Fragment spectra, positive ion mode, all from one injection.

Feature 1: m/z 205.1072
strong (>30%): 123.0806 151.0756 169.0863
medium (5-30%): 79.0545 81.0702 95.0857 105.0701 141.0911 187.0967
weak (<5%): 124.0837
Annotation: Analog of Hydroxysebacic acid (O=C(O)CCCCCCC(O)CC(=O)O); mass difference -14.0157, -CH2. (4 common, 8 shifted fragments) So [M+H]+ of C9H16O5. The scaffold is a hypothesis. Observed at 92 s.
Assigned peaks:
- 187.0967 = C9H15O4+ (loss of H2O)
- 169.0863 = C9H13O3+ (loss of 2 H2O)
- 151.0756 = C9H11O2+ (loss of 3 H2O)
- 141.0911 = C8H13O2+ (loss of CH2O2 + H2O)
- 105.0701 = C8H9+
- 95.0857 = C7H11+
- 81.0702 = C6H9+
- 79.0545 = C6H7+

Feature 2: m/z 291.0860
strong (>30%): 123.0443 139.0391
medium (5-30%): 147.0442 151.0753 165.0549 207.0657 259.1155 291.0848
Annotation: Putatively epicatechin (C15H14O6, [M+H]+): Oc1cc(O)c2c(c1)OC(c1ccc(O)c(O)c1)C(O)C2 Could also be 3`,4,4`,5,7-Pentahydroxyflavan (Oc1cc(O)c2c(c1)OC(c1ccc(O)c(O)c1)CC2O). (Phenylpropanoids and polyketides / Flavonoids). Observed at 66 s.
Assigned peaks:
- 291.0848 = precursor
- 207.0657 = C11H11O4+ (loss of C4H4O2)
- 165.0549 = C9H9O3+
- 147.0442 = C9H7O2+
- 139.0391 = C7H7O3+
- 123.0443 = C7H7O2+

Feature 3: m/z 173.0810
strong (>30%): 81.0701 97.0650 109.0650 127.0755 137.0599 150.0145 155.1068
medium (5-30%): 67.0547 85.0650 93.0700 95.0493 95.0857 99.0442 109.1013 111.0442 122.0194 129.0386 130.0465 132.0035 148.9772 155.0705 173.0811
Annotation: Ion formula C8H13O4+; adduct and structure open. Observed at 79 s.
Assigned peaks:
- 173.0811 = precursor
- 155.0705 = C8H11O3+ (loss of H2O)
- 137.0599 = C8H9O2+ (loss of 2 H2O)
- 127.0755 = C7H11O2+ (loss of CH2O2)
- 111.0442 = C6H7O2+ (loss of C2H6O2)
- 109.0650 = C7H9O+ (loss of CH2O2 + H2O)
- 99.0442 = C5H7O2+ (loss of C3H6O2)
- 97.0650 = C6H9O+ (loss of C2H4O3)
- 95.0857 = C7H11+ (loss of CH2O4)
- 95.0493 = C6H7O+ (loss of C2H6O3)
- 93.0700 = C7H9+ (loss of CH4O4)
- 85.0650 = C5H9O+ (loss of C3H4O3)
- 81.0701 = C6H9+ (loss of C2H4O4)
- 67.0547 = C5H7+

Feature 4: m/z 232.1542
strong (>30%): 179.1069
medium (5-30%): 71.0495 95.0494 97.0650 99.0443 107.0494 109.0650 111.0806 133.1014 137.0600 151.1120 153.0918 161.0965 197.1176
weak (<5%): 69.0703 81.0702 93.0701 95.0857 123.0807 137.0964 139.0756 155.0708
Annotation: Likely formula C11H18O4 ([M+NH4]+, ion C11H22NO4+). Observed at 93 s.
Assigned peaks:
- 197.1176 = C11H17O3+ (loss of H2O + NH3)
- 179.1069 = C11H15O2+ (loss of 2 H2O + NH3)
- 161.0965 = C11H13O+ (loss of H9NO3)
- 155.0708 = C8H11O3+ (loss of C3H11NO)
- 153.0918 = C9H13O2+ (loss of C2H9NO2)
- 151.1120 = C10H15O+ (loss of CH7NO3)
- 139.0756 = C8H11O2+ (loss of C3H11NO2)
- 137.0964 = C9H13O+ (loss of C2H9NO3)
- 137.0600 = C8H9O2+ (loss of C3H13NO2)
- 111.0806 = C7H11O+
- 109.0650 = C7H9O+
- 107.0494 = C7H7O+
- 99.0443 = C5H7O2+
- 97.0650 = C6H9O+
- 95.0857 = C7H11+
- 95.0494 = C6H7O+
- 93.0701 = C7H9+
- 81.0702 = C6H9+
- 71.0495 = C4H7O+
- 69.0703 = C5H9+

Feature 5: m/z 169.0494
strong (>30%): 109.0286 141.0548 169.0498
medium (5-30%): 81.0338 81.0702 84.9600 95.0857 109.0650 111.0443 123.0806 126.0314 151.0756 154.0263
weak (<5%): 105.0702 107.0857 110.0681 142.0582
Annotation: Likely formula C8H8O4 ([M+H]+, ion C8H9O4+). Observed at 85 s.
Assigned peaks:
- 169.0498 = precursor
- 141.0548 = C7H9O3+ (loss of CO)
- 126.0314 = C6H6O3+•
- 111.0443 = C6H7O2+ (loss of C2H2O2)
- 109.0286 = C6H5O2+ (loss of C2H4O2)
- 81.0702 = C6H9+ (loss of C2O4)
- 81.0338 = C5H5O+ (loss of C3H4O3)
Candidates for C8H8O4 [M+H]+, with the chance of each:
- 2,6-Dimethoxyquinone, COC1=CC(=O)C=C(OC)C1=O: 0.18
- 2,5-Dimethoxy-1,4-benzoquinone, COC1=CC(=O)C(OC)=CC1=O: 0.14
- 4,5-dimethoxycyclohexa-3,5-diene-1,2-dione, COC1=CC(=O)C(=O)C=C1OC: 0.05
- 3,5-dimethoxycyclohexa-3,5-diene-1,2-dione, COC1=CC(=O)C(=O)C(OC)=C1: 0.04
- other: 0.59

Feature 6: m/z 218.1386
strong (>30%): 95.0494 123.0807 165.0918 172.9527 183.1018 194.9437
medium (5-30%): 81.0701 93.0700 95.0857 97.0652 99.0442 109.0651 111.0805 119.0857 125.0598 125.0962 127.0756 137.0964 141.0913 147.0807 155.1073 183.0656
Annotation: Likely formula C10H16O4 ([M+NH4]+, ion C10H20NO4+). Observed at 61 s.
Assigned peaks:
- 183.1018 = C10H15O3+ (loss of H2O + NH3)
- 165.0918 = C10H13O2+ (loss of 2 H2O + NH3)
- 155.1073 = C9H15O2+ (loss of CH5NO2)
- 147.0807 = C10H11O+ (loss of H9NO3)
- 141.0913 = C8H13O2+ (loss of C2H7NO2)
- 137.0964 = C9H13O+ (loss of CH7NO3)
- 127.0756 = C7H11O2+ (loss of C3H9NO2)
- 125.0598 = C7H9O2+ (loss of C3H11NO2)
- 119.0857 = C9H11+ (loss of CH9NO4)
- 111.0805 = C7H11O+
- 109.0651 = C7H9O+
- 99.0442 = C5H7O2+
- 97.0652 = C6H9O+
- 95.0857 = C7H11+
- 95.0494 = C6H7O+
- 93.0700 = C7H9+
- 81.0701 = C6H9+

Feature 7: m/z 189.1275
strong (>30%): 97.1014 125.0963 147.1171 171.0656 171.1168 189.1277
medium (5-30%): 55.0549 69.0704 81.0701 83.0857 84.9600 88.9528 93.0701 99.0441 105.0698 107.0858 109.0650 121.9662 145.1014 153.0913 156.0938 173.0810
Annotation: Ion formula C13H17O+; adduct and structure open. Observed at 67 s.
Assigned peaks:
- 189.1277 = precursor
- 171.1168 = C13H15+ (loss of H2O)
- 156.0938 = C12H12+•
- 147.1171 = C11H15+ (loss of C2H2O)
- 145.1014 = C11H13+ (loss of C2H4O)
- 109.0650 = C7H9O+ (loss of C6H8)
- 107.0858 = C8H11+ (loss of C5H6O)
- 105.0698 = C8H9+ (loss of C5H8O)
- 97.1014 = C7H13+ (loss of C6H4O)
- 93.0701 = C7H9+ (loss of C6H8O)
- 83.0857 = C6H11+
- 81.0701 = C6H9+
- 69.0704 = C5H9+
- 55.0549 = C4H7+

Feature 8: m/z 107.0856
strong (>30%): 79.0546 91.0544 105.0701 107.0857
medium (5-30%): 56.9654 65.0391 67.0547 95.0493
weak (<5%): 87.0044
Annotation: Ion formula C8H11+; adduct and structure open. May be an in-source fragment. Observed at 52 s.
Assigned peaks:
- 107.0857 = precursor
- 91.0544 = C7H7+ (loss of CH4)
- 79.0546 = C6H7+ (loss of C2H4)
- 67.0547 = C5H7+ (loss of C3H4)
- 65.0391 = C5H5+ (loss of C3H6)

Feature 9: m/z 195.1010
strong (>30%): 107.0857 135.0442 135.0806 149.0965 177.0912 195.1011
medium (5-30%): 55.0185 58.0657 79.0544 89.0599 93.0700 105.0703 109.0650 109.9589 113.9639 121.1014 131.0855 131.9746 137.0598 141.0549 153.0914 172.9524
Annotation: Ion formula C11H15O3+; adduct and structure open. Observed at 83 s.
Assigned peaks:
- 195.1011 = precursor
- 177.0912 = C11H13O2+ (loss of H2O)
- 153.0914 = C9H13O2+ (loss of C2H2O)
- 149.0965 = C10H13O+ (loss of CH2O2)
- 141.0549 = C7H9O3+ (loss of C4H6)
- 137.0598 = C8H9O2+ (loss of C3H6O)
- 135.0442 = C8H7O2+ (loss of C3H8O)
- 131.0855 = C10H11+ (loss of CH2O2 + H2O)
- 109.0650 = C7H9O+ (loss of C4H6O2)
- 107.0857 = C8H11+ (loss of C3H4O3)
- 105.0703 = C8H9+ (loss of C3H6O3)
- 93.0700 = C7H9+
- 79.0544 = C6H7+
- 55.0185 = C3H3O+

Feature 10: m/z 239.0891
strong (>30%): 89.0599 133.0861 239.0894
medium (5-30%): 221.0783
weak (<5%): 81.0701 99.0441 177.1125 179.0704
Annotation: Likely formula C10H16O5 ([M+Na]+, ion C10H16NaO5+). Observed at 48 s.
Assigned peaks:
- 239.0894 = precursor
- 221.0783 = C10H14NaO4+ (loss of H2O)
- 179.0704 = C10H11O3+ (loss of H5NaO2)
- 99.0441 = C5H7O2+
- 89.0599 = C4H9O2+
- 81.0701 = C6H9+

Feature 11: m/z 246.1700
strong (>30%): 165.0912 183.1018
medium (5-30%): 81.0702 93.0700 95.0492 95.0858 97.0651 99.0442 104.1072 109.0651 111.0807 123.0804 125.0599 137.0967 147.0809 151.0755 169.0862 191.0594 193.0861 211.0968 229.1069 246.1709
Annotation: Best ion formula, uncertain: C12H24NO4+. Observed at 88 s.
Assigned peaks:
- 246.1709 = precursor
- 183.1018 = C10H15O3+ (loss of C2H9NO)
- 169.0862 = C9H13O3+ (loss of C3H11NO)
- 165.0912 = C10H13O2+ (loss of C2H11NO2)
- 151.0755 = C9H11O2+ (loss of C3H13NO2)
- 147.0809 = C10H11O+ (loss of C2H13NO3)
- 137.0967 = C9H13O+
- 125.0599 = C7H9O2+
- 111.0807 = C7H11O+
- 109.0651 = C7H9O+
- 99.0442 = C5H7O2+
- 97.0651 = C6H9O+
- 95.0858 = C7H11+
- 95.0492 = C6H7O+
- 93.0700 = C7H9+
- 81.0702 = C6H9+

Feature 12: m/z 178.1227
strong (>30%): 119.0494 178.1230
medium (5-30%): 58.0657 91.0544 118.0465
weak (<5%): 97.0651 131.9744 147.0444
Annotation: Ion formula C11H16NO+; adduct and structure open. Observed at 54 s.
Assigned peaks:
- 178.1230 = precursor
- 119.0494 = C8H7O+ (loss of C3H9N)
- 97.0651 = C6H9O+ (loss of C5H7N)
- 91.0544 = C7H7+ (loss of C4H9NO)
- 58.0657 = C3H8N+
Candidates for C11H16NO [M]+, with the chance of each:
- (3-formylphenyl)methyl-trimethylazanium, C[N+](C)(C)Cc1cccc(C=O)c1: 0.30
- (2-formylphenyl)methyl-trimethylazanium, C[N+](C)(C)Cc1ccccc1C=O: 0.27
- trimethyl(phenacyl)azanium, C[N+](C)(C)CC(=O)c1ccccc1: 0.16
- (4-formylphenyl)methyl-trimethylazanium, C[N+](C)(C)Cc1ccc(C=O)cc1: 0.04
- other: 0.23

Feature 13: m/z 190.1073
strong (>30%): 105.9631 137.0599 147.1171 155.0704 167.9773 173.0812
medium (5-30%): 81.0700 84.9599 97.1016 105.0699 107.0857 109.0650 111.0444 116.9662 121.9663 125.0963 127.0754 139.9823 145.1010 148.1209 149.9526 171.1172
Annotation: Likely formula C8H12O4 ([M+NH4]+, ion C8H16NO4+). Observed at 70 s.
Assigned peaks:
- 173.0812 = C8H13O4+ (loss of NH3)
- 155.0704 = C8H11O3+ (loss of H2O + NH3)
- 137.0599 = C8H9O2+ (loss of 2 H2O + NH3)
- 127.0754 = C7H11O2+ (loss of CH5NO2)
- 111.0444 = C6H7O2+ (loss of C2H9NO2)
- 109.0650 = C7H9O+ (loss of CH7NO3)
- 97.1016 = C7H13+ (loss of CH3NO4)
- 81.0700 = C6H9+

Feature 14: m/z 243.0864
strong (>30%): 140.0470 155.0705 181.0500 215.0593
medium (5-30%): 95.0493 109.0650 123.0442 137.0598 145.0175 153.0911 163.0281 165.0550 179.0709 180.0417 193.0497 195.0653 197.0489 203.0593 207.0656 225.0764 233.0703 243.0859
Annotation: Likely formula C11H14O6 ([M+H]+, ion C11H15O6+). Observed at 74 s.
Assigned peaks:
- 243.0859 = precursor
- 225.0764 = C11H13O5+ (loss of H2O)
- 207.0656 = C11H11O4+ (loss of 2 H2O)
- 195.0653 = C10H11O4+ (loss of CH4O2)
- 193.0497 = C10H9O4+ (loss of CH6O2)
- 181.0500 = C9H9O4+ (loss of C2H6O2)
- 180.0417 = C9H8O4+•
- 179.0709 = C10H11O3+ (loss of CH2O2 + H2O)
- 165.0550 = C9H9O3+ (loss of C2H6O3)
- 155.0705 = C8H11O3+ (loss of C3H4O3)
- 153.0911 = C9H13O2+ (loss of C2H2O4)
- 140.0470 = C7H8O3+•
- 137.0598 = C8H9O2+
- 123.0442 = C7H7O2+
- 109.0650 = C7H9O+
- 95.0493 = C6H7O+
Candidates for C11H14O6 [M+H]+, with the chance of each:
- 2,3-dihydroxy-1-(4-hydroxy-3,5-dimethoxyphenyl)propan-1-one, COc1cc(C(=O)C(O)CO)cc(OC)c1O: 0.48
- methyl 2-hydroxy-2-(4-hydroxy-3,5-dimethoxyphenyl)acetate, COC(=O)C(O)c1cc(OC)c(O)c(OC)c1: 0.04
- other: 0.48

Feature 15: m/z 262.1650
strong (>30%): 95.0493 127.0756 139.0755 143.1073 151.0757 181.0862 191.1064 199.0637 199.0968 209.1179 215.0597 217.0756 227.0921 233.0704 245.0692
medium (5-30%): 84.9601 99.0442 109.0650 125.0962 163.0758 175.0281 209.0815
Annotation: Likely formula C12H20O5 ([M+NH4]+, ion C12H24NO5+). Observed at 48 s.
Assigned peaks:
- 209.1179 = C12H17O3+ (loss of 2 H2O + NH3)
- 199.0968 = C10H15O4+ (loss of C2H9NO)
- 191.1064 = C12H15O2+ (loss of H9NO3)
- 181.0862 = C10H13O3+ (loss of C2H11NO2)
- 163.0758 = C10H11O2+ (loss of C2H13NO3)
- 151.0757 = C9H11O2+
- 143.1073 = C8H15O2+
- 139.0755 = C8H11O2+
- 127.0756 = C7H11O2+
- 109.0650 = C7H9O+
- 99.0442 = C5H7O2+
- 95.0493 = C6H7O+

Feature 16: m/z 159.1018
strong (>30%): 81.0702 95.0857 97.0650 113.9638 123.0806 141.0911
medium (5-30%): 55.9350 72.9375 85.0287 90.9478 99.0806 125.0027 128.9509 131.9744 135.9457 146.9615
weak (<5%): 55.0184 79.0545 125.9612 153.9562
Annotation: Likely formula C8H14O3 ([M+H]+, ion C8H15O3+). Observed at 87 s.
Assigned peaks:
- 141.0911 = C8H13O2+ (loss of H2O)
- 99.0806 = C6H11O+ (loss of C2H4O2)
- 97.0650 = C6H9O+ (loss of C2H6O2)
- 95.0857 = C7H11+ (loss of CH2O2 + H2O)
- 85.0287 = C4H5O2+ (loss of C4H10O)
- 81.0702 = C6H9+ (loss of C2H6O3)
- 79.0545 = C6H7+ (loss of C2H8O3)
- 55.0184 = C3H3O+

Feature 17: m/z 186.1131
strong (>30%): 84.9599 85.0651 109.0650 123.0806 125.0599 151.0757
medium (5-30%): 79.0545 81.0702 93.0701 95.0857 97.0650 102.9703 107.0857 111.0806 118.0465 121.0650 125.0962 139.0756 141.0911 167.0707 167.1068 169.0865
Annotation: Likely formula C9H12O3 ([M+NH4]+, ion C9H16NO3+). Observed at 61 s.
Assigned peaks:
- 169.0865 = C9H13O3+ (loss of NH3)
- 151.0757 = C9H11O2+ (loss of H2O + NH3)
- 141.0911 = C8H13O2+ (loss of CH3NO)
- 139.0756 = C8H11O2+ (loss of CH5NO)
- 125.0599 = C7H9O2+ (loss of C2H7NO)
- 121.0650 = C8H9O+ (loss of CH7NO2)
- 111.0806 = C7H11O+ (loss of C2H5NO2)
- 109.0650 = C7H9O+ (loss of C2H7NO2)
- 107.0857 = C8H11+ (loss of CH5NO3)
- 97.0650 = C6H9O+ (loss of C3H7NO2)
- 95.0857 = C7H11+ (loss of C2H5NO3)
- 93.0701 = C7H9+ (loss of C2H7NO3)
- 85.0651 = C5H9O+
- 81.0702 = C6H9+
- 79.0545 = C6H7+

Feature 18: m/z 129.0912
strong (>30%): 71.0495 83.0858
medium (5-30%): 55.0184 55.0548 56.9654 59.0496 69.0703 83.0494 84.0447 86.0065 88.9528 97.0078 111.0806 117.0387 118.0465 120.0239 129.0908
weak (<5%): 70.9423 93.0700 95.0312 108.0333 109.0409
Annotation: Likely formula C7H12O2 ([M+H]+, ion C7H13O2+). Observed at 80 s.
Assigned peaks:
- 129.0908 = precursor
- 111.0806 = C7H11O+ (loss of H2O)
- 93.0700 = C7H9+ (loss of 2 H2O)
- 83.0858 = C6H11+ (loss of CH2O2)
- 83.0494 = C5H7O+ (loss of C2H6O)
- 71.0495 = C4H7O+ (loss of C3H6O)
- 69.0703 = C5H9+ (loss of C2H4O2)
- 59.0496 = C3H7O+ (loss of C4H6O)
- 55.0548 = C4H7+ (loss of C3H6O2)
- 55.0184 = C3H3O+ (loss of C4H10O)

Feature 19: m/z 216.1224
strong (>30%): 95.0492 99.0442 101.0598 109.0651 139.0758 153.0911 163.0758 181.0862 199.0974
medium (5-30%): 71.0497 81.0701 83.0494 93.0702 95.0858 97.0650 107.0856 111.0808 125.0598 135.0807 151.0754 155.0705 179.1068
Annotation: Ion formula C10H18NO4+; adduct and structure open. Observed at 64 s.
Assigned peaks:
- 199.0974 = C10H15O4+ (loss of NH3)
- 181.0862 = C10H13O3+ (loss of H2O + NH3)
- 163.0758 = C10H11O2+ (loss of 2 H2O + NH3)
- 155.0705 = C8H11O3+ (loss of C2H7NO)
- 153.0911 = C9H13O2+ (loss of CH5NO2)
- 151.0754 = C9H11O2+ (loss of CH7NO2)
- 139.0758 = C8H11O2+ (loss of C2H7NO2)
- 125.0598 = C7H9O2+ (loss of C3H9NO2)
- 111.0808 = C7H11O+
- 109.0651 = C7H9O+
- 107.0856 = C8H11+
- 101.0598 = C5H9O2+
- 99.0442 = C5H7O2+
- 97.0650 = C6H9O+
- 95.0858 = C7H11+
- 95.0492 = C6H7O+
- 93.0702 = C7H9+
- 83.0494 = C5H7O+
- 81.0701 = C6H9+
- 71.0497 = C4H7O+

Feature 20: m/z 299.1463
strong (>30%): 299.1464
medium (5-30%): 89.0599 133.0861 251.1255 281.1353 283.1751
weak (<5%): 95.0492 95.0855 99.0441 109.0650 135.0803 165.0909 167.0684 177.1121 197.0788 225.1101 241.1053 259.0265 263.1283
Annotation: Likely formula C13H24O6 ([M+Na]+, ion C13H24NaO6+). Observed at 88 s.
Assigned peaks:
- 299.1464 = precursor
- 281.1353 = C13H22NaO5+ (loss of H2O)
- 251.1255 = C12H20NaO4+ (loss of CH4O2)
- 241.1053 = C10H18NaO5+ (loss of C3H6O)
- 225.1101 = C10H18NaO4+ (loss of C3H6O2)
- 197.0788 = C8H14NaO4+
- 177.1121 = C8H17O4+
- 167.0684 = C7H12NaO3+
- 165.0909 = C10H13O2+
- 109.0650 = C7H9O+
- 99.0441 = C5H7O2+
- 95.0855 = C7H11+
- 95.0492 = C6H7O+
- 89.0599 = C4H9O2+

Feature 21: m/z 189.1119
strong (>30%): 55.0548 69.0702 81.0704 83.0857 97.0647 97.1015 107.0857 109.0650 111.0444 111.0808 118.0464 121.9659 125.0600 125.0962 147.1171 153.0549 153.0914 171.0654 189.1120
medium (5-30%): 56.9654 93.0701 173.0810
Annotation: Likely formula C9H16O4 ([M+H]+, ion C9H17O4+). Observed at 59 s.
Assigned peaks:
- 189.1120 = precursor
- 173.0810 = C8H13O4+ (loss of CH4)
- 153.0914 = C9H13O2+ (loss of 2 H2O)
- 125.0600 = C7H9O2+ (loss of C2H8O2)
- 111.0808 = C7H11O+ (loss of C2H6O3)
- 111.0444 = C6H7O2+ (loss of C3H10O2)
- 109.0650 = C7H9O+ (loss of C2H8O3)
- 107.0857 = C8H11+ (loss of CH6O4)
- 97.1015 = C7H13+ (loss of C2H4O4)
- 97.0647 = C6H9O+ (loss of C3H8O3)
- 93.0701 = C7H9+ (loss of C2H8O4)
- 83.0857 = C6H11+
- 81.0704 = C6H9+
- 69.0702 = C5H9+
- 55.0548 = C4H7+
Candidates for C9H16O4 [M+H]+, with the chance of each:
- Azelaic acid, O=C(O)CCCCCCCC(=O)O: 0.31
- other: 0.69

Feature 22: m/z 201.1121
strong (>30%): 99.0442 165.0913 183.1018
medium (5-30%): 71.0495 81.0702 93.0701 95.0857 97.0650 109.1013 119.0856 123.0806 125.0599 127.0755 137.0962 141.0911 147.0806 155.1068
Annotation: Likely formula C10H16O4 ([M+H]+, ion C10H17O4+). Observed at 89 s.
Assigned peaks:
- 183.1018 = C10H15O3+ (loss of H2O)
- 165.0913 = C10H13O2+ (loss of 2 H2O)
- 155.1068 = C9H15O2+ (loss of CH2O2)
- 147.0806 = C10H11O+ (loss of 3 H2O)
- 141.0911 = C8H13O2+ (loss of C2H4O2)
- 137.0962 = C9H13O+ (loss of CH2O2 + H2O)
- 127.0755 = C7H11O2+ (loss of C3H6O2)
- 125.0599 = C7H9O2+ (loss of C3H8O2)
- 119.0856 = C9H11+ (loss of CH6O4)
- 109.1013 = C8H13+ (loss of C2H4O4)
- 99.0442 = C5H7O2+
- 97.0650 = C6H9O+
- 95.0857 = C7H11+
- 93.0701 = C7H9+
- 81.0702 = C6H9+
- 71.0495 = C4H7O+
Candidates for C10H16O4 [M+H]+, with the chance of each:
- 6,9-dioxo-decanoic acid, CC(=O)CCC(=O)CCCCC(=O)O: 0.31
- other: 0.69

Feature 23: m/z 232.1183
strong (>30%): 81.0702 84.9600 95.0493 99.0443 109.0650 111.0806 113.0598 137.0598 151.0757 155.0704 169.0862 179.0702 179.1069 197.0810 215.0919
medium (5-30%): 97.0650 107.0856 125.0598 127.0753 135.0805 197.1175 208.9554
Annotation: Likely formula C10H14O5 ([M+NH4]+, ion C10H18NO5+). Observed at 82 s.
Assigned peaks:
- 215.0919 = C10H15O5+ (loss of NH3)
- 197.0810 = C10H13O4+ (loss of H2O + NH3)
- 179.0702 = C10H11O3+ (loss of 2 H2O + NH3)
- 169.0862 = C9H13O3+ (loss of CH5NO2)
- 155.0704 = C8H11O3+ (loss of C2H7NO2)
- 151.0757 = C9H11O2+ (loss of CH7NO3)
- 137.0598 = C8H9O2+ (loss of C2H9NO3)
- 127.0753 = C7H11O2+
- 125.0598 = C7H9O2+
- 113.0598 = C6H9O2+
- 111.0806 = C7H11O+
- 109.0650 = C7H9O+
- 107.0856 = C8H11+
- 99.0443 = C5H7O2+
- 97.0650 = C6H9O+
- 95.0493 = C6H7O+
- 81.0702 = C6H9+

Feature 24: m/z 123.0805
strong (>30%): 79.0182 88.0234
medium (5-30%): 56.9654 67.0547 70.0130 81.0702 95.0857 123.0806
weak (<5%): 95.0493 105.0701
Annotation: Likely formula C8H10O ([M+H]+, ion C8H11O+). Observed at 68 s.
Assigned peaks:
- 105.0701 = C8H9+ (loss of H2O)
- 95.0857 = C7H11+ (loss of CO)
- 95.0493 = C6H7O+ (loss of C2H4)
- 81.0702 = C6H9+ (loss of C2H2O)
- 79.0182 = C5H3O+ (loss of C3H8)
- 67.0547 = C5H7+ (loss of C3H4O)

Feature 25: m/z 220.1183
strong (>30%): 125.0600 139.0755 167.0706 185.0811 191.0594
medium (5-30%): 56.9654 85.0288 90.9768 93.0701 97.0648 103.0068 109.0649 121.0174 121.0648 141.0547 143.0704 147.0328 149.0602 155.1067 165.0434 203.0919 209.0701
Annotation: Likely formula C9H14O5 ([M+NH4]+, ion C9H18NO5+). Observed at 51 s.
Assigned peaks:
- 203.0919 = C9H15O5+ (loss of NH3)
- 185.0811 = C9H13O4+ (loss of H2O + NH3)
- 167.0706 = C9H11O3+ (loss of 2 H2O + NH3)
- 149.0602 = C9H9O2+ (loss of H9NO3)
- 143.0704 = C7H11O3+ (loss of C2H7NO2)
- 141.0547 = C7H9O3+ (loss of C2H9NO2)
- 139.0755 = C8H11O2+ (loss of CH7NO3)
- 125.0600 = C7H9O2+ (loss of C2H9NO3)
- 121.0648 = C8H9O+ (loss of CH9NO4)
- 109.0649 = C7H9O+
- 97.0648 = C6H9O+
- 93.0701 = C7H9+
- 85.0288 = C4H5O2+
Candidates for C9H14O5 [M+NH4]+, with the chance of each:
- 3-hydroxy-4-(6-oxooxan-2-yl)butanoic acid, O=C(O)CC(O)CC1CCCC(=O)O1: 0.04
- 4-oxononanedioic acid, O=C(O)CCCCC(=O)CCC(=O)O: 0.04
- O=C(O)CCC1CCC(CC(=O)O)O1 (in silico): 0.03
- other: 0.89

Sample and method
Source: Homo sapiens
Acquired on: Q Exactive
Run details: extract: ethanol-water (9:1); material: arm skin; clinical group: healthy; method: C18 positive ESI, Q Exactive
Title: Amerindians UrbanizationGradient
Tags: feces, urine, skin, urban
Accession: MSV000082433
